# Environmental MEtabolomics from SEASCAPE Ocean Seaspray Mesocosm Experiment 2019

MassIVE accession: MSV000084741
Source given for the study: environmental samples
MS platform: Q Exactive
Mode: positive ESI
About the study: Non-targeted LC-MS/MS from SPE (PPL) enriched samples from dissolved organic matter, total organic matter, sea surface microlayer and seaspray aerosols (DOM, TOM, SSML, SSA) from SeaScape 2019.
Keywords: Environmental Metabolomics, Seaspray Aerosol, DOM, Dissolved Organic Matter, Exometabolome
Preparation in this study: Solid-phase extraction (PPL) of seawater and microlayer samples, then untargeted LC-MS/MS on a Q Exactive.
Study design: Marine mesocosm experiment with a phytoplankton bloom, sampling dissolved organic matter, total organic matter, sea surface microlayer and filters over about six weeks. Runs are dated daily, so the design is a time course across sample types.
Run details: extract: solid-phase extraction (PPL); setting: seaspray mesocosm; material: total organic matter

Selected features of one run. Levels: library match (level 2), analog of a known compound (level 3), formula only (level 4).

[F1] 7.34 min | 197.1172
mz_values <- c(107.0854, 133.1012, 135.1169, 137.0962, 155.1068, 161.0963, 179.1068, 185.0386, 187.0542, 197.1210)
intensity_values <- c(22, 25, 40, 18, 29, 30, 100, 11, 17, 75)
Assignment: Formula C11H16O3, ion [M+H]+. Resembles Loliolide (CC1(C)CC(O)CC2(C)OC(=O)C=C12) but not peak for peak; possibly an isomer.
Peak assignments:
- m/z 179.1068 C11H15O2+ loss of H2O
- m/z 161.0963 C11H13O+ loss of 2 H2O
- m/z 137.0962 C9H13O+ loss of C2H4O2
- m/z 135.1169 C10H15+ loss of CH2O3
- m/z 133.1012 C10H13+ loss of CH2O2 + H2O
- m/z 107.0854 C8H11+ loss of C3H6O3

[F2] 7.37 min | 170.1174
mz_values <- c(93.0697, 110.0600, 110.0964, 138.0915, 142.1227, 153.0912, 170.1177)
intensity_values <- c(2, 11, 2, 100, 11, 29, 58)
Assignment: Likely formula C9H15NO2 ([M+H]+, ion C9H16NO2+). Estimated probability 0.87.
Peak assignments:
- m/z 170.1177 precursor
- m/z 153.0912 C9H13O2+ loss of NH3
- m/z 142.1227 C8H16NO+ loss of CO
- m/z 138.0915 C8H12NO+ loss of CH4O
- m/z 110.0600 C6H8NO+ loss of C3H8O

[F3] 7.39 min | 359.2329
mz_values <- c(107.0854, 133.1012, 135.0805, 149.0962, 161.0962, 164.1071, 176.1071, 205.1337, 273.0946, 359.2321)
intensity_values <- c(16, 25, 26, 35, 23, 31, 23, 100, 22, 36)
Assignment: The ion is C21H31N2O3+. Estimated probability 0.93.
Peak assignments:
- m/z 359.2321 precursor
- m/z 205.1337 C12H17N2O+
- m/z 176.1071 C11H14NO+
- m/z 164.1071 C10H14NO+
- m/z 161.0962 C11H13O+
- m/z 149.0962 C10H13O+
- m/z 135.0805 C9H11O+
- m/z 133.1012 C10H13+
- m/z 107.0854 C8H11+

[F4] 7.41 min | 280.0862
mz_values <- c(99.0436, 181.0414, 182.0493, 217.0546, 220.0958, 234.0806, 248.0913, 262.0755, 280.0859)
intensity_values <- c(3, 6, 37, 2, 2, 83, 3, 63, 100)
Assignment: Likely formula C11H13N5O2S ([M+H]+, ion C11H14N5O2S+). Estimated probability 0.99.
Ranked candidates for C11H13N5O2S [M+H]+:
- 0.22 CSc1nc(NCC=C(C)C(=O)O)c2[nH]cnc2n1 (in silico)
- 0.78 not listed
Peak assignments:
- m/z 280.0859 precursor
- m/z 262.0755 C11H12N5OS+ loss of H2O
- m/z 234.0806 C10H12N5S+ loss of CH2O2
- m/z 182.0493 C6H8N5S+ loss of C5H6O2
- m/z 99.0436 C5H7O2+

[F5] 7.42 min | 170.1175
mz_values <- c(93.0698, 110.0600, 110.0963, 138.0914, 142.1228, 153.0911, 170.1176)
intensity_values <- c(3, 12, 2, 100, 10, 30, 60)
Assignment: The ion is C9H16NO2+. Estimated probability 1.00.
Peak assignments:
- m/z 170.1176 precursor
- m/z 153.0911 C9H13O2+ loss of NH3
- m/z 142.1228 C8H16NO+ loss of CO
- m/z 138.0914 C8H12NO+ loss of CH4O
- m/z 110.0600 C6H8NO+ loss of C3H8O

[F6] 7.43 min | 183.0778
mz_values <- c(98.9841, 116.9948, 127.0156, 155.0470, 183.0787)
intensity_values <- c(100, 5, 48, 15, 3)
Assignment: Triethyl phosphate, CCOP(=O)(OCC)OCC; C6H15O4P, [M+H]+. No standard was run. Estimated probability 0.98.
Ranked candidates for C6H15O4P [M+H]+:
- 0.98 Triethyl phosphate, CCOP(=O)(OCC)OCC
- 0.02 not listed
Peak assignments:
- m/z 183.0787 precursor
- m/z 155.0470 C4H12O4P+ loss of C2H4
- m/z 127.0156 C2H8O4P+ loss of C4H8
- m/z 98.9841 H4O4P+ loss of C6H12

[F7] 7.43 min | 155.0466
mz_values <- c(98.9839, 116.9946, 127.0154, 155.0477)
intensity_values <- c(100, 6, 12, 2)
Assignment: The ion is C4H12O4P+. Likely class: Organic phosphoric acids and derivatives. May be an in-source fragment. Estimated probability 1.00.
Peak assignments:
- m/z 155.0477 precursor
- m/z 127.0154 C2H8O4P+ loss of C2H4
- m/z 98.9839 H4O4P+ loss of C4H8

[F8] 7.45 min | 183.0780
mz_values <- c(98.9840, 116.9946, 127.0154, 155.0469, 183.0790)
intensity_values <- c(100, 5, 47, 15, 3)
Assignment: Triethyl phosphate, CCOP(=O)(OCC)OCC; C6H15O4P, [M+H]+. No standard was run. Likely class: Organic phosphoric acids and derivatives. Estimated probability 0.98.
Ranked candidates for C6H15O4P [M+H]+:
- 0.98 Triethyl phosphate, CCOP(=O)(OCC)OCC
- 0.02 not listed
Peak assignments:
- m/z 183.0790 precursor
- m/z 155.0469 C4H12O4P+ loss of C2H4
- m/z 127.0154 C2H8O4P+ loss of C4H8
- m/z 98.9840 H4O4P+ loss of C6H12

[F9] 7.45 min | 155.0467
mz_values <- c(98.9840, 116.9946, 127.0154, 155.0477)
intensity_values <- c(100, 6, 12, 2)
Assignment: The ion is C4H12O4P+. May be an in-source fragment. Estimated probability 1.00.
Peak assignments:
- m/z 155.0477 precursor
- m/z 127.0154 C2H8O4P+ loss of C2H4
- m/z 98.9840 H4O4P+ loss of C4H8

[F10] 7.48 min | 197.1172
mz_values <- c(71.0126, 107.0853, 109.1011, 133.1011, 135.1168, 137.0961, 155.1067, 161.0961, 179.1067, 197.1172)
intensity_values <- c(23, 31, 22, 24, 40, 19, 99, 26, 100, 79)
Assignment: Tentative: Loliolide (C11H16O3, [M+H]+), CC1(C)CC(O)CC2(C)OC(=O)C=C12, or a close isomer.
Peak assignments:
- m/z 197.1172 precursor
- m/z 179.1067 C11H15O2+ loss of H2O
- m/z 161.0961 C11H13O+ loss of 2 H2O
- m/z 137.0961 C9H13O+ loss of C2H4O2
- m/z 135.1168 C10H15+ loss of CH2O3
- m/z 133.1011 C10H13+ loss of CH2O2 + H2O
- m/z 109.1011 C8H13+ loss of C3H4O3
- m/z 107.0853 C8H11+ loss of C3H6O3

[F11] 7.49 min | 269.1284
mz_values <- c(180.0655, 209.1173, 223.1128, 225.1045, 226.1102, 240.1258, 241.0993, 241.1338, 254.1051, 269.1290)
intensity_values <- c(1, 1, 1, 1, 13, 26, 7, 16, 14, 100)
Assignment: Likely formula C16H16N2O2 ([M+H]+, ion C16H17N2O2+). Estimated probability 0.83.
Peak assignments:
- m/z 269.1290 precursor
- m/z 254.1051 C15H14N2O2+•
- m/z 241.1338 C15H17N2O+ loss of CO
- m/z 240.1258 C15H16N2O+•
- m/z 226.1102 C14H14N2O+•

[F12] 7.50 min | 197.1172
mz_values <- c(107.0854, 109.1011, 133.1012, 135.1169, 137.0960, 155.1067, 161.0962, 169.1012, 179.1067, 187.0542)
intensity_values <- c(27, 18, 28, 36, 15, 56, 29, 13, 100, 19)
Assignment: C11H16O3, [M+H]+: Loliolide or an isomer (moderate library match). CC1(C)CC(O)CC2(C)OC(=O)C=C12.
Peak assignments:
- m/z 179.1067 C11H15O2+ loss of H2O
- m/z 161.0962 C11H13O+ loss of 2 H2O
- m/z 137.0960 C9H13O+ loss of C2H4O2
- m/z 135.1169 C10H15+ loss of CH2O3
- m/z 133.1012 C10H13+ loss of CH2O2 + H2O
- m/z 109.1011 C8H13+ loss of C3H4O3
- m/z 107.0854 C8H11+ loss of C3H6O3

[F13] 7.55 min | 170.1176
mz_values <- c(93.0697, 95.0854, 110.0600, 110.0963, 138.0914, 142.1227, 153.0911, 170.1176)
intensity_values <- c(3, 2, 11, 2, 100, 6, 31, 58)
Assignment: The ion is C9H16NO2+. Estimated probability 1.00.
Peak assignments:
- m/z 170.1176 precursor
- m/z 153.0911 C9H13O2+ loss of NH3
- m/z 142.1227 C8H16NO+ loss of CO
- m/z 138.0914 C8H12NO+ loss of CH4O
- m/z 110.0600 C6H8NO+ loss of C3H8O

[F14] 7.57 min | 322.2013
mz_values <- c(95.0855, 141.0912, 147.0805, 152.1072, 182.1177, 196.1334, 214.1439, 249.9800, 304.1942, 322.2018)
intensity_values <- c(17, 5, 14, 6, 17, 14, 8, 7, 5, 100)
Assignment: Likely formula C18H27NO4 ([M+H]+, ion C18H28NO4+). Estimated probability 1.00.
Peak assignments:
- m/z 322.2018 precursor
- m/z 214.1439 C11H20NO3+
- m/z 196.1334 C11H18NO2+
- m/z 182.1177 C10H16NO2+
- m/z 152.1072 C9H14NO+
- m/z 147.0805 C10H11O+
- m/z 141.0912 C8H13O2+
- m/z 95.0855 C7H11+

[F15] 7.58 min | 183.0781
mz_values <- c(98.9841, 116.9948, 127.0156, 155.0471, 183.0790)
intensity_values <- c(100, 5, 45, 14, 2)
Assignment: Triethyl phosphate, CCOP(=O)(OCC)OCC; C6H15O4P, [M+H]+. No standard was run. Estimated probability 0.98.
Ranked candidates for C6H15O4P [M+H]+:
- 0.98 Triethyl phosphate, CCOP(=O)(OCC)OCC
- 0.02 not listed
Peak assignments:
- m/z 183.0790 precursor
- m/z 155.0471 C4H12O4P+ loss of C2H4
- m/z 127.0156 C2H8O4P+ loss of C4H8
- m/z 98.9841 H4O4P+ loss of C6H12

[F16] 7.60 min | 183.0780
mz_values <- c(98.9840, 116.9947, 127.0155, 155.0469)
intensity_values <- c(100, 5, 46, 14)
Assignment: Triethyl phosphate, CCOP(=O)(OCC)OCC; C6H15O4P, [M+H]+. No standard was run. Estimated probability 0.98.
Ranked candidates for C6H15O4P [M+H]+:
- 0.98 Triethyl phosphate, CCOP(=O)(OCC)OCC
- 0.02 not listed
Peak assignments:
- m/z 155.0469 C4H12O4P+ loss of C2H4
- m/z 127.0155 C2H8O4P+ loss of C4H8
- m/z 98.9840 H4O4P+ loss of C6H12

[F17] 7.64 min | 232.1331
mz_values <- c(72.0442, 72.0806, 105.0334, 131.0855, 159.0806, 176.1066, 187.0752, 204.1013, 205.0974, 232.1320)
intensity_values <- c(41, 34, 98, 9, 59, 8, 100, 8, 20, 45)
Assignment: The ion is C14H18NO2+. Estimated probability 0.99.
Peak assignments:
- m/z 232.1320 precursor
- m/z 204.1013 C12H14NO2+ loss of C2H4
- m/z 187.0752 C12H11O2+ loss of C2H7N
- m/z 176.1066 C11H14NO+ loss of C3H4O
- m/z 159.0806 C11H11O+ loss of C3H7NO
- m/z 131.0855 C10H11+
- m/z 105.0334 C7H5O+
- m/z 72.0806 C4H10N+
- m/z 72.0442 C3H6NO+

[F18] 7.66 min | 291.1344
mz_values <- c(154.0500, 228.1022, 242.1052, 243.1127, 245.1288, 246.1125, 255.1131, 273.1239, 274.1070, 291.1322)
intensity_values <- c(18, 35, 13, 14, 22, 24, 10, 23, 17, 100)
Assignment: Likely formula C15H18N2O4 ([M+H]+, ion C15H19N2O4+). Estimated probability 0.81.
Peak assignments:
- m/z 291.1322 precursor
- m/z 274.1070 C15H16NO4+ loss of NH3
- m/z 273.1239 C15H17N2O3+ loss of H2O
- m/z 255.1131 C15H15N2O2+ loss of 2 H2O
- m/z 246.1125 C14H16NO3+ loss of CH3NO
- m/z 245.1288 C14H17N2O2+ loss of CH2O2
- m/z 243.1127 C14H15N2O2+ loss of CH4O2
- m/z 242.1052 C14H14N2O2+•
- m/z 228.1022 C14H14NO2+ loss of CH5NO2
- m/z 154.0500 C7H8NO3+

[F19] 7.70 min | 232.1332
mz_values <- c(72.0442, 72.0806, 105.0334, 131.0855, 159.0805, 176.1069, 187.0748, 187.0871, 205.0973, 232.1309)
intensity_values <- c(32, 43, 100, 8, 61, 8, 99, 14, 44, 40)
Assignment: The ion is C14H18NO2+. Estimated probability 0.99.
Peak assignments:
- m/z 232.1309 precursor
- m/z 187.0748 C12H11O2+ loss of C2H7N
- m/z 176.1069 C11H14NO+ loss of C3H4O
- m/z 159.0805 C11H11O+ loss of C3H7NO
- m/z 131.0855 C10H11+
- m/z 105.0334 C7H5O+
- m/z 72.0806 C4H10N+
- m/z 72.0442 C3H6NO+

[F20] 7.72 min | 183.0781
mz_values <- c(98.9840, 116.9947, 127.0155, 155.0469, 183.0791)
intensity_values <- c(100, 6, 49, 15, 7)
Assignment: Triethyl phosphate, CCOP(=O)(OCC)OCC; C6H15O4P, [M+H]+. No standard was run. Estimated probability 0.98.
Ranked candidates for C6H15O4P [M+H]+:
- 0.98 Triethyl phosphate, CCOP(=O)(OCC)OCC
- 0.02 not listed
Peak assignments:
- m/z 183.0791 precursor
- m/z 155.0469 C4H12O4P+ loss of C2H4
- m/z 127.0155 C2H8O4P+ loss of C4H8
- m/z 98.9840 H4O4P+ loss of C6H12

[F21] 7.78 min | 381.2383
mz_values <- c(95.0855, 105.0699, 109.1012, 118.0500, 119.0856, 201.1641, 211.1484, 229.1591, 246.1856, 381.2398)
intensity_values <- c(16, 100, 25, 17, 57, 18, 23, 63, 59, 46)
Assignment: Best formula C20H32N2O5 as [M+H]+; not identified further.
Peak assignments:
- m/z 381.2398 precursor
- m/z 246.1856 C16H24NO+
- m/z 229.1591 C16H21O+
- m/z 201.1641 C15H21+
- m/z 119.0856 C9H11+
- m/z 118.0500 C4H8NO3+
- m/z 109.1012 C8H13+
- m/z 105.0699 C8H9+
- m/z 95.0855 C7H11+

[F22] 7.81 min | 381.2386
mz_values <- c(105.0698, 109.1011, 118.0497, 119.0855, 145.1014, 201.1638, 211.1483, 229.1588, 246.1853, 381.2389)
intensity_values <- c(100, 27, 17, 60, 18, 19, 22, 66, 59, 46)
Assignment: C20H33N2O5+ fits the precursor and fragments; [M+H]+ of C20H32N2O5. Structure not assigned.
Peak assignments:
- m/z 381.2389 precursor
- m/z 246.1853 C16H24NO+
- m/z 229.1588 C16H21O+
- m/z 201.1638 C15H21+
- m/z 145.1014 C11H13+
- m/z 119.0855 C9H11+
- m/z 118.0497 C4H8NO3+
- m/z 109.1011 C8H13+
- m/z 105.0698 C8H9+

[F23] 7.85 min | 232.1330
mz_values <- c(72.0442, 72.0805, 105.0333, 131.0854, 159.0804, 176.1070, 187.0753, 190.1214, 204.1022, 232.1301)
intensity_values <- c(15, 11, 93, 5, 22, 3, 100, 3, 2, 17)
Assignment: The ion is C14H18NO2+. Estimated probability 0.99.
Peak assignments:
- m/z 187.0753 C12H11O2+ loss of C2H7N
- m/z 159.0804 C11H11O+ loss of C3H7NO
- m/z 131.0854 C10H11+
- m/z 105.0333 C7H5O+
- m/z 72.0805 C4H10N+
- m/z 72.0442 C3H6NO+

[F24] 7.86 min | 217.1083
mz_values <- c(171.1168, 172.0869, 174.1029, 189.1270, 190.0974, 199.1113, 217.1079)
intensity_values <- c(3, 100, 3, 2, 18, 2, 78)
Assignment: Likely formula C11H12N4O ([M+H]+, ion C11H13N4O+). Estimated probability 0.95.
Peak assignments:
- m/z 217.1079 precursor
- m/z 190.0974 C10H12N3O+ loss of HCN
- m/z 172.0869 C10H10N3+ loss of CH3NO

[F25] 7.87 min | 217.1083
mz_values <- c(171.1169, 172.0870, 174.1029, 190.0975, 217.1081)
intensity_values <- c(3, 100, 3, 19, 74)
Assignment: Likely formula C11H12N4O ([M+H]+, ion C11H13N4O+). Estimated probability 0.95.
Peak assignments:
- m/z 217.1081 precursor
- m/z 190.0975 C10H12N3O+ loss of HCN
- m/z 172.0870 C10H10N3+ loss of CH3NO

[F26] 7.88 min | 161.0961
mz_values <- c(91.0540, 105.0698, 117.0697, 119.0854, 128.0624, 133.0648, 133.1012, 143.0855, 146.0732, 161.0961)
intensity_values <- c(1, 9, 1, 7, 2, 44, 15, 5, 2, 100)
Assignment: The ion is C11H13O+. Estimated probability 1.00.
Peak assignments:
- m/z 161.0961 precursor
- m/z 143.0855 C11H11+ loss of H2O
- m/z 133.1012 C10H13+ loss of CO
- m/z 133.0648 C9H9O+ loss of C2H4
- m/z 119.0854 C9H11+ loss of C2H2O
- m/z 105.0698 C8H9+ loss of C3H4O

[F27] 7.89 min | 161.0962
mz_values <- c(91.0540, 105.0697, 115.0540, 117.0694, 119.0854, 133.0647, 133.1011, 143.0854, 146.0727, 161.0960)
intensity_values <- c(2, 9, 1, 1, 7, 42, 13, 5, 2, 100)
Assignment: The ion is C11H13O+. Estimated probability 1.00.
Peak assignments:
- m/z 161.0960 precursor
- m/z 143.0854 C11H11+ loss of H2O
- m/z 133.1011 C10H13+ loss of CO
- m/z 133.0647 C9H9O+ loss of C2H4
- m/z 119.0854 C9H11+ loss of C2H2O
- m/z 105.0697 C8H9+ loss of C3H4O
- m/z 91.0540 C7H7+ loss of C4H6O

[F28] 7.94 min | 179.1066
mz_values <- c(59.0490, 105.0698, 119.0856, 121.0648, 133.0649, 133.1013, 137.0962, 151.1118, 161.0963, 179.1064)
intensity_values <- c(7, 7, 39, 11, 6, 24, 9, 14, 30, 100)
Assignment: The ion is C11H15O2+. Estimated probability 1.00.
Ranked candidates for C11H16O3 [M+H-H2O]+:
- 0.12 Loliolide, CC1(C)CC(O)CC2(C)OC(=O)C=C12
- 0.88 not listed
Peak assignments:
- m/z 179.1064 precursor
- m/z 161.0963 C11H13O+ loss of H2O
- m/z 151.1118 C10H15O+ loss of CO
- m/z 137.0962 C9H13O+ loss of C2H2O
- m/z 133.1013 C10H13+ loss of CH2O2
- m/z 133.0649 C9H9O+ loss of C2H6O
- m/z 121.0648 C8H9O+ loss of C3H6O
- m/z 119.0856 C9H11+ loss of C2H4O2
- m/z 105.0698 C8H9+ loss of C3H6O2
- m/z 59.0490 C3H7O+

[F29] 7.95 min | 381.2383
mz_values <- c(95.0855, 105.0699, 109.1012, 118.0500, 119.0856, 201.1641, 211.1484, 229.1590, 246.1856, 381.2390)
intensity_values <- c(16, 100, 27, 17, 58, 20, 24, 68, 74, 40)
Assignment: Level 4: C20H32N2O5 | [M+H]+.
Peak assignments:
- m/z 381.2390 precursor
- m/z 246.1856 C16H24NO+
- m/z 229.1590 C16H21O+
- m/z 201.1641 C15H21+
- m/z 119.0856 C9H11+
- m/z 118.0500 C4H8NO3+
- m/z 109.1012 C8H13+
- m/z 105.0699 C8H9+
- m/z 95.0855 C7H11+

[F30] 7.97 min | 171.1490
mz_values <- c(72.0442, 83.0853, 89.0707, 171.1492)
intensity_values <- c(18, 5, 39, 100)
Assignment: Likely formula C9H18N2O ([M+H]+, ion C9H19N2O+). Estimated probability 0.90.
Ranked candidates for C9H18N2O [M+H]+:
- 0.28 3-Cyclohexyl-1,1-dimethylurea, CN(C)C(=O)NC1CCCCC1
- 0.72 not listed
Peak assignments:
- m/z 171.1492 precursor
- m/z 89.0707 C3H9N2O+ loss of C6H10
- m/z 83.0853 C6H11+ loss of C3H8N2O
- m/z 72.0442 C3H6NO+ loss of C6H13N

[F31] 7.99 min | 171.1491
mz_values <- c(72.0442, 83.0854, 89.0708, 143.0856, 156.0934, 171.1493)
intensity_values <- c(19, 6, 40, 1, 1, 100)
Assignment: Likely formula C9H18N2O ([M+H]+, ion C9H19N2O+). Estimated probability 0.90.
Ranked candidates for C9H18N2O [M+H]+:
- 0.28 3-Cyclohexyl-1,1-dimethylurea, CN(C)C(=O)NC1CCCCC1
- 0.72 not listed
Peak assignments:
- m/z 171.1493 precursor
- m/z 89.0708 C3H9N2O+ loss of C6H10
- m/z 83.0854 C6H11+ loss of C3H8N2O
- m/z 72.0442 C3H6NO+ loss of C6H13N

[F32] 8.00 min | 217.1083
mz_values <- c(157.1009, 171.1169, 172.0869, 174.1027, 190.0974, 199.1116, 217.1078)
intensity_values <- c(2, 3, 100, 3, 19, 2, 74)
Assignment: Likely formula C11H12N4O ([M+H]+, ion C11H13N4O+). Estimated probability 0.95.
Peak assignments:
- m/z 217.1078 precursor
- m/z 190.0974 C10H12N3O+ loss of HCN
- m/z 172.0869 C10H10N3+ loss of CH3NO

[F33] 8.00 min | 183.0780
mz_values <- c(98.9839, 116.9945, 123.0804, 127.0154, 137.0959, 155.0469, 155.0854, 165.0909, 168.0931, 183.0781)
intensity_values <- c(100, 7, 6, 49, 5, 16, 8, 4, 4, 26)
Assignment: The ion is C11H12NaO+. This ion alone may not settle the call. Estimated probability 0.98.
Peak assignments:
- m/z 183.0781 precursor
- m/z 155.0469 C9H8NaO+ loss of C2H4
- m/z 127.0154 C7H4NaO+ loss of C4H8
- m/z 123.0804 C8H11O+ loss of C3HNa

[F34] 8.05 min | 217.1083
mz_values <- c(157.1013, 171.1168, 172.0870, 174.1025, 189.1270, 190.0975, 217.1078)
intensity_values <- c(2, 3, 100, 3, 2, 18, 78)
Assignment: Likely formula C11H12N4O ([M+H]+, ion C11H13N4O+). Estimated probability 0.95.
Peak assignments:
- m/z 217.1078 precursor
- m/z 190.0975 C10H12N3O+ loss of HCN
- m/z 172.0870 C10H10N3+ loss of CH3NO

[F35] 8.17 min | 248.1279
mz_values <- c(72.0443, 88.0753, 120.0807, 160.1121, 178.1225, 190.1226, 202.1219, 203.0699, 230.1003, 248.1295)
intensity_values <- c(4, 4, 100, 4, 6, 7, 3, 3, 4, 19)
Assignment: Likely formula C14H17NO3 ([M+H]+, ion C14H18NO3+). Estimated probability 0.89.
Ranked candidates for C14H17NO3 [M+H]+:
- 0.19 2-(3-methylbut-2-enoylamino)-3-phenylpropanoic acid, CC(C)=CC(=O)NC(Cc1ccccc1)C(=O)O
- 0.81 not listed
Peak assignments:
- m/z 248.1295 precursor
- m/z 190.1226 C12H16NO+ loss of C2H2O2
- m/z 178.1225 C11H16NO+ loss of C3H2O2
- m/z 120.0807 C8H10N+
- m/z 72.0443 C3H6NO+

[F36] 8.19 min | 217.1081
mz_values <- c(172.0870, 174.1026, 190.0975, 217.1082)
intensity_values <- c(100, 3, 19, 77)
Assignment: Likely formula C11H12N4O ([M+H]+, ion C11H13N4O+). Estimated probability 0.95.
Peak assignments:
- m/z 217.1082 precursor
- m/z 190.0975 C10H12N3O+ loss of HCN
- m/z 172.0870 C10H10N3+ loss of CH3NO

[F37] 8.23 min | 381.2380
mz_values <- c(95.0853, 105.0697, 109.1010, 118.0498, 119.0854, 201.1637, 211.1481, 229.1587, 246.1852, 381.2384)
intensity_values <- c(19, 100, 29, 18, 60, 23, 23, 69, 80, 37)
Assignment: Formula C20H32N2O5 ([M+H]+), rings plus double bonds: 6. No structure assigned.
Peak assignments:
- m/z 381.2384 precursor
- m/z 246.1852 C16H24NO+
- m/z 229.1587 C16H21O+
- m/z 201.1637 C15H21+
- m/z 119.0854 C9H11+
- m/z 118.0498 C4H8NO3+
- m/z 109.1010 C8H13+
- m/z 105.0697 C8H9+
- m/z 95.0853 C7H11+

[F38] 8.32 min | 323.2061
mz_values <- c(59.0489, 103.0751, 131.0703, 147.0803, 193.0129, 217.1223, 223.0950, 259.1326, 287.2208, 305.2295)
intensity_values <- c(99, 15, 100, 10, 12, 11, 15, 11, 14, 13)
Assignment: Likely formula C15H30O7 ([M+H]+, ion C15H31O7+). Estimated probability 0.92.
Peak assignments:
- m/z 147.0803 C10H11O+
- m/z 131.0703 C6H11O3+
- m/z 103.0751 C5H11O2+
- m/z 59.0489 C3H7O+
